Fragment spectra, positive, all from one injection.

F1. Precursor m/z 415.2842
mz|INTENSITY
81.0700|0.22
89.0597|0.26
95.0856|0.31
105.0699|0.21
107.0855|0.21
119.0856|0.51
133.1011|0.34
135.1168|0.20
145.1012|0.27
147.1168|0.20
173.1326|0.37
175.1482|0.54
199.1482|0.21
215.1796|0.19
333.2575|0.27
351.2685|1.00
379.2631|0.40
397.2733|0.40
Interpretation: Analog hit: Gitoxigenin | CC12CCC(O)CC1CCC1C2CCC2(C)C(C3=CC(=O)OC3)C(O)CC12O | [M+H-H2O]+ | delta +42.0470 | +C3H6. Ion formula C26H39O4+. Treat the relationship as a lead only. RT = 5.9 min.
Fragment ions: 397.2733: C26H37O3+ loss of H2O; 379.2631: C26H35O2+ loss of 2 H2O; 351.2685: C25H35O+ loss of CH2O2 + H2O; 333.2575: C25H33+ loss of CH6O4; 215.1796: C16H23+; 199.1482: C15H19+; 175.1482: C13H19+; 173.1326: C13H17+; 147.1168: C11H15+; 145.1012: C11H13+; 135.1168: C10H15+; 119.0856: C9H11+; 107.0855: C8H11+; 105.0699: C8H9+; 95.0856: C7H11+; 81.0700: C6H9+

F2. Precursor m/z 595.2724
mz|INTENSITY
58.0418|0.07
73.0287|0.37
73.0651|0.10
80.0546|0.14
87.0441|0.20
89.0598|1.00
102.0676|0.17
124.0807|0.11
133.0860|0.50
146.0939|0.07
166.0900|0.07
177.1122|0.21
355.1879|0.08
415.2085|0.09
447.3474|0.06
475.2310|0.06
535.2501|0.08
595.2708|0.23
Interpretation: Ion C28H44NaO12+, likely [M+Na]+ of C28H44O12; structure open. Another ion of the same compound would help confirm this. RT = 5.8 min.
Fragment ions: 595.2708: C28H44NaO12+ precursor; 535.2501: C26H40NaO10+ loss of C2H4O2; 415.2085: C22H32NaO6+; 355.1879: C20H28NaO4+; 177.1122: C8H17O4+; 89.0598: C4H9O2+; 87.0441: C4H7O2+; 73.0651: C4H9O+; 73.0287: C3H5O2+

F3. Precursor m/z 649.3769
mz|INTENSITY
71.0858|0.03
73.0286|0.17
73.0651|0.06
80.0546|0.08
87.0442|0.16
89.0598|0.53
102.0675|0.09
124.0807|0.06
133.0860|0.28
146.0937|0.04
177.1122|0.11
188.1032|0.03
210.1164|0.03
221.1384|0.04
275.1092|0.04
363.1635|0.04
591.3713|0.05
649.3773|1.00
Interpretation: Ion C30H58NaO13+, likely [M+Na]+ of C30H58O13; structure open. RT = 6.0 min.
Fragment ions: 649.3773: C30H58NaO13+ precursor; 275.1092: C10H20NaO7+; 221.1384: C10H21O5+; 177.1122: C8H17O4+; 89.0598: C4H9O2+; 87.0442: C4H7O2+; 73.0651: C4H9O+; 73.0286: C3H5O2+; 71.0858: C5H11+
Candidates for C30H58O13 [M+Na]+, with the chance of each: 0.49 CCCCCCCCCC(=O)OCCOCCOCCOCCOCCOCCOCCOCCOCCOCC(=O)O; 0.51 none of these

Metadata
Organism: Homo sapiens
MS platform: Q Exactive
Study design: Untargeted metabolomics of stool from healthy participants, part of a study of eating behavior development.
This injection: clinical group: healthy; method: C18 RP-UHPLC, Q Exactive, positive mode; extract: ethanol-water (9:1); material: stool
Title: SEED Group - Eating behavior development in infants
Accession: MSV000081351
